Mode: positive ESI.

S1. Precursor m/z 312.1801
312.180:691[C16H26NO5+ precursor] 238.142:92[C13H20NO3+ (C3H6O2 lost)] 188.056:118[C7H10NO5+ (C9H16 lost)] 176.054:189[C6H10NO5+ (C10H16 lost)] 164.143:59[C11H18N+ (C5H8O5 lost)] 158.044:213[C6H8NO4+ (C10H18O lost)] 140.034:268[C6H6NO3+ (C10H20O2 lost)] 138.136:67 137.132:999[C10H17+ (C6H9NO5 lost)] 128.034:144[C5H6NO3+ (C11H20O2 lost)] 114.019:79[C4H4NO3+ (C12H22O2 lost)] 110.023:61[C5H4NO2+] 95.086:276[C7H11+] 81.070:183[C6H9+]
ID: Ion formula C16H26NO5+; adduct and structure open. (p = 1.00). Elutes at 242 s.

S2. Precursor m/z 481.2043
481.205:308[C22H34NaO10+ precursor] 463.190:122 437.216:61 290.055:115 289.054:999[C11H13O9+ (C11H21NaO lost)] 271.044:55[C11H11O8+] 245.066:100[C10H13O7+] 175.148:67[C13H19+] 159.120:73 149.093:48[C8H14NaO+] 145.102:57 133.100:84 127.038:56[C6H7O3+] 119.085:46[C9H11+]
ID: C22H34NaO10+; most likely C22H34O10 as [M+Na]+. No structure assigned. (p = 0.95). Elutes at 263 s.

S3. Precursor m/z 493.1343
476.129:75 475.123:219[C23H23O11+ (H2O lost)] 458.117:75 457.114:291[C23H21O10+ (2 H2O lost)] 439.100:109[C23H19O9+ (3 H2O lost)] 403.103:81[C20H19O9+ (C3H6O3 lost)] 397.087:115 374.095:223 373.091:999[C19H17O8+ (C4H8O4 lost)] 344.084:138 343.082:594[C18H15O7+ (C5H10O5 lost)] 331.079:107 330.073:264[C17H14O7+•] 329.064:255[C17H13O7+ (C6H12O5 lost)]
ID: Ion formula C23H25O12+; adduct and structure open. Class: Flavonoids. (p = 1.00). Elutes at 237 s.

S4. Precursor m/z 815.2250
348.079:191 347.076:999[C17H15O8+] 271.082:37 145.050:62[C6H9O4+] 127.039:114[C6H7O3+]
ID: Ion formula C35H43O22+; adduct and structure open. (p = 0.97). Elutes at 239 s.

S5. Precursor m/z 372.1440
372.144:999[C20H22NO6+ precursor] 358.126:95 357.120:461[C19H19NO6+•] 341.120:211 340.117:977[C19H18NO5+ (CH4O lost)] 339.110:341[C19H17NO5+•] 327.106:69 326.101:322[C18H16NO5+ (C2H6O lost)] 314.099:52 312.084:74 311.115:350[C18H17NO4+•] 308.095:59 295.087:69 267.087:58[C13H15O6+ (C7H7N lost)]
ID: C20H22NO6+; most likely C20H21NO6 as [M+H]+. No structure assigned. (p = 0.91). Elutes at 284 s.

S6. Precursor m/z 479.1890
479.189:999[C22H32NaO10+ precursor] 436.202:143 435.200:736[C21H32NaO8+ (CO2 lost)] 417.187:46[C21H30NaO7+ (CH2O3 lost)] 409.153:109 394.192:74 393.187:294[C19H30NaO7+ (C3H2O3 lost)] 307.122:50 289.052:154[C9H14NaO9+ (C13H18O lost)] 271.044:72[C11H11O8+] 231.135:143[C13H20NaO2+] 191.144:55 137.095:68[C9H13O+] 133.102:66[C10H13+]
ID: C22H32NaO10+; most likely C22H32O10 as [M+Na]+. No structure assigned. (p = 0.94). Elutes at 259 s.
Candidates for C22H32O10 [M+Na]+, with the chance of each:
- CC1=CC(=O)CC(C)(C)C1C=CC(C)OC1OC(COC(=O)CC(=O)O)C(O)C(O)C1O (in silico), p=19%
- not listed, p=81%

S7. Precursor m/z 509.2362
509.234:204[C24H38NaO10+ precursor] 507.220:89 491.222:36 465.248:42 290.054:91 289.053:999[C9H14NaO9+] 287.040:32 271.041:33 245.065:118[C10H13O7+] 203.051:34
ID: C24H38NaO10+; most likely C24H38O10 as [M+Na]+. No structure assigned. (p = 0.98). Elutes at 297 s.

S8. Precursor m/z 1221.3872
609.183:58 465.139:178[C22H25O11+] 463.123:104[C22H23O11+] 450.148:41 449.144:183[C22H25O10+] 431.134:146[C22H23O9+] 413.123:119[C22H21O8+] 369.096:46[C20H17O7+] 345.096:116[C18H17O7+] 304.090:150 303.086:999[C16H15O6+] 301.070:79[C16H13O6+] 147.065:63[C6H11O4+] 129.054:77[C6H9O3+]
ID: Ion formula C56H69O30+; adduct and structure open. Class: Flavonoids. (p = 1.00). Elutes at 244 s.
Candidates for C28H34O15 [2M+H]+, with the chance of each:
- Hesperidin, COc1ccc(C2CC(=O)c3c(O)cc(OC4OC(COC5OC(C)C(O)C(O)C5O)C(O)C(O)C4O)cc3O2)cc1O, p=30%
- Neohesperidin, COc1ccc(C2CC(=O)c3c(O)cc(OC4OC(CO)C(O)C(O)C4OC4OC(C)C(O)C(O)C4O)cc3O2)cc1O, p=15%
- Clematin, COc1cc(C2CC(=O)c3c(O)cc(OC4OC(COC5OC(C)C(O)C(O)C5O)C(O)C(O)C4O)cc3O2)ccc1O, p=4%
- not listed, p=51%

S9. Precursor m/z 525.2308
525.231:999[C24H38NaO11+ precursor] 523.213:169 507.221:395[C24H36NaO10+ (H2O lost)] 489.207:150 482.242:167 481.238:624[C23H38NaO9+ (CO2 lost)] 479.222:92[C23H36NaO9+ (CH2O2 lost)] 463.231:240[C23H36NaO8+ (CH2O3 lost)] 439.228:138[C21H36NaO8+ (C3H2O3 lost)] 421.218:110[C21H34NaO7+ (C3H4O4 lost)] 289.052:719[C9H14NaO9+] 287.037:367[C9H12NaO9+] 277.176:113[C15H26NaO3+] 271.043:102[C11H11O8+]
ID: C24H38NaO11+; most likely C24H38O11 as [M+Na]+. No structure assigned. (p = 0.94). Elutes at 255 s.

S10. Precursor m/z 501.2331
253.179:70[C15H25O3+] 236.173:212 235.169:999[C15H23O2+] 231.048:50 217.159:155[C15H21O+] 178.130:118 177.127:955[C12H17O+] 175.150:34 159.028:97[C6H7O5+] 147.043:44[C9H7O2+] 145.049:43[C6H9O4+] 127.039:112[C6H7O3+] 109.028:63[C6H5O2+] 105.018:35
ID: Ion formula C24H37O11+; adduct and structure open. (p = 0.97). Elutes at 238 s.

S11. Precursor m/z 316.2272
316.227:999[C20H30NO2+ precursor] 301.204:28[C19H27NO2+•] 286.174:24 248.160:27 247.156:155[C15H21NO2+•] 234.148:24[C14H20NO2+ (C6H10 lost)] 233.140:62[C14H19NO2+•] 232.133:140[C14H18NO2+ (C6H12 lost)] 220.133:32[C13H18NO2+ (C7H12 lost)] 208.132:24 194.119:51 188.145:24 186.127:35[C13H16N+ (C7H14O2 lost)] 161.132:30[C12H17+ (C8H13NO2 lost)]
ID: Ion formula C20H30NO2+; adduct and structure open. (p = 0.98). Elutes at 281 s.

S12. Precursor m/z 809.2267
809.225:999[C38H42NaO18+ precursor] 660.162:12 659.157:27 564.132:12 508.155:43 507.150:158 419.129:18[C19H24NaO9+] 413.099:15 325.071:28[C18H13O6+] 323.115:15 303.085:35[C16H15O6+] 178.059:15 177.054:77[C10H9O3+]
ID: C38H42NaO18+; most likely C38H42O18 as [M+Na]+. No structure assigned. Another ion of the same compound would help confirm this. (p = 0.91). Elutes at 293 s.

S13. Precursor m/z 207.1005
177.056:138 176.082:699[C11H12O2+•] 175.074:71[C11H11O2+ (CH4O lost)] 163.074:94 162.064:127 161.059:999[C10H9O2+ (C2H6O lost)] 149.058:122 145.063:66 133.064:534[C9H9O+ (C3H6O2 lost)] 131.049:204[C9H7O+ (C3H8O2 lost)] 121.064:99[C8H9O+ (C4H6O2 lost)] 118.041:72 115.054:70[C9H7+ (C3H8O3 lost)] 105.069:129[C8H9+ (C4H6O3 lost)]
ID: Ion formula C12H15O3+; adduct and structure open. (p = 1.00). Elutes at 252 s.

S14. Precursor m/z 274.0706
274.070:999[C14H12NO5+ precursor] 260.051:23 259.046:136[C13H9NO5+•] 256.061:38 246.072:20 242.044:18[C13H8NO4+ (CH4O lost)] 232.056:80 231.052:444[C12H9NO4+•] 230.043:56[C12H8NO4+ (C2H4O lost)] 228.069:28 214.049:23[C12H8NO3+ (C2H4O2 lost)] 203.057:52[C11H9NO3+•] 200.069:16 186.054:17
ID: C14H12NO5+; most likely C14H11NO5 as [M+H]+. No structure assigned. (p = 0.98). Elutes at 276 s.

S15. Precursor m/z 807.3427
776.322:264 775.317:571[C40H47N4O12+ (CH4O lost)] 684.274:259[C34H42N3O12+ (C7H9NO lost)] 653.261:279[C38H39NO9+•] 652.252:270[C38H38NO9+ (C3H13N3O4 lost)] 614.270:464 613.266:999 522.223:293 492.210:209[C27H30N3O6+] 491.201:290[C24H31N2O9+] 490.197:482 460.185:207[C26H26N3O5+] 448.186:219[C25H26N3O5+] 337.120:330[C7H21N4O11+]
ID: C41H51N4O13+; most likely C41H50N4O13 as [M+H]+. No structure assigned. Class: Tetrapyrroles and derivatives. (p = 0.92). Elutes at 283 s.
Candidates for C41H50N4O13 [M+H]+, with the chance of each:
- C=CC1=C(C)C(Cc2[nH]c(C3c4[nH]c(Cc5[nH]c(C=O)c(C)c5CCOC5OC(CO)C(O)C(O)C5O)c(C)c4C(=O)C3C(=O)OC)c(CCC(=O)O)c2C)NC1=O, p=50%
- not listed, p=50%

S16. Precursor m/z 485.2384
238.188:124 237.184:999[C15H25O2+] 235.169:83[C15H23O2+] 219.174:188[C15H23O+] 217.159:93[C15H21O+] 201.162:78 161.132:87[C12H17+] 159.116:76[C12H15+] 147.115:73 145.101:82[C11H13+] 133.101:103[C10H13+] 127.039:179[C6H7O3+] 121.100:102[C9H13+] 107.087:83
ID: Ion formula C24H37O10+; adduct and structure open. Class: Prenol lipids. (p = 0.99). Elutes at 273 s.

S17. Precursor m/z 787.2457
324.115:101 323.113:497[C16H19O7+] 305.102:60[C16H17O6+] 303.086:94[C16H15O6+] 287.091:41[C16H15O5+] 243.102:46[C15H15O3+] 178.057:101 177.054:999[C10H9O3+] 145.028:50[C9H5O2+] 111.044:32
ID: Ion formula C38H43O18+; adduct and structure open. Class: Flavonoids. (p = 0.98). Elutes at 292 s.

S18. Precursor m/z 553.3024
469.213:311 468.212:999[C25H30N3O6+ (C5H11N lost)] 440.218:128[C24H30N3O5+ (C6H11NO lost)] 384.199:134 383.198:438 282.111:122[C17H16NO3+] 275.138:244[C15H19N2O3+] 270.112:165[C16H16NO3+] 259.143:389[C15H19N2O2+] 232.157:311[C14H20N2O+•] 188.143:619[C13H18N+] 164.070:190[C9H10NO2+] 146.060:337[C9H8NO+] 86.097:318[C5H12N+]
ID: Ion formula C30H41N4O6+; adduct and structure open. (p = 0.93). Elutes at 242 s.

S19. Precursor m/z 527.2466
527.246:573[C24H40NaO11+ precursor] 525.230:375 524.218:92 507.217:67 483.255:171[C23H40NaO9+ (CO2 lost)] 481.238:196[C23H38NaO9+ (CH2O2 lost)] 463.229:73[C23H36NaO8+ (CH2O2 + H2O lost)] 290.056:113 289.053:999[C9H14NaO9+] 287.037:330[C9H12NaO9+] 279.190:121 261.183:82[C15H26NaO2+] 245.063:88[C8H14NaO7+] 243.046:107[C8H12NaO7+]
ID: C24H40NaO11+; most likely C24H40O11 as [M+Na]+. No structure assigned. (p = 0.90). Elutes at 265 s.

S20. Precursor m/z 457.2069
192.146:72 191.143:547[C13H19O+] 173.132:84[C13H17+] 163.147:44[C12H19+] 151.111:35 149.132:200[C11H17+] 147.116:35 138.099:88 137.096:942[C9H13O+] 135.080:165[C9H11O+] 134.104:118 133.101:999[C10H13+] 121.101:59[C9H13+] 107.085:90[C8H11+]
ID: Ion formula C22H33O10+; adduct and structure open. Class: Fatty Acyls. (p = 0.98). Elutes at 258 s.

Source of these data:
Source given for the study: food metagenome
MS platform: maXis
This injection: food category: food_source_plant; extract: ethanol-water (19:1); material: Tangelo_peel; setting: solid material, frozen; method: C18 reverse phase UHPLC, ESI positive, Bruker maXis impact HD
Project: GFOP - Food - Beverage - Data set 1
Tags: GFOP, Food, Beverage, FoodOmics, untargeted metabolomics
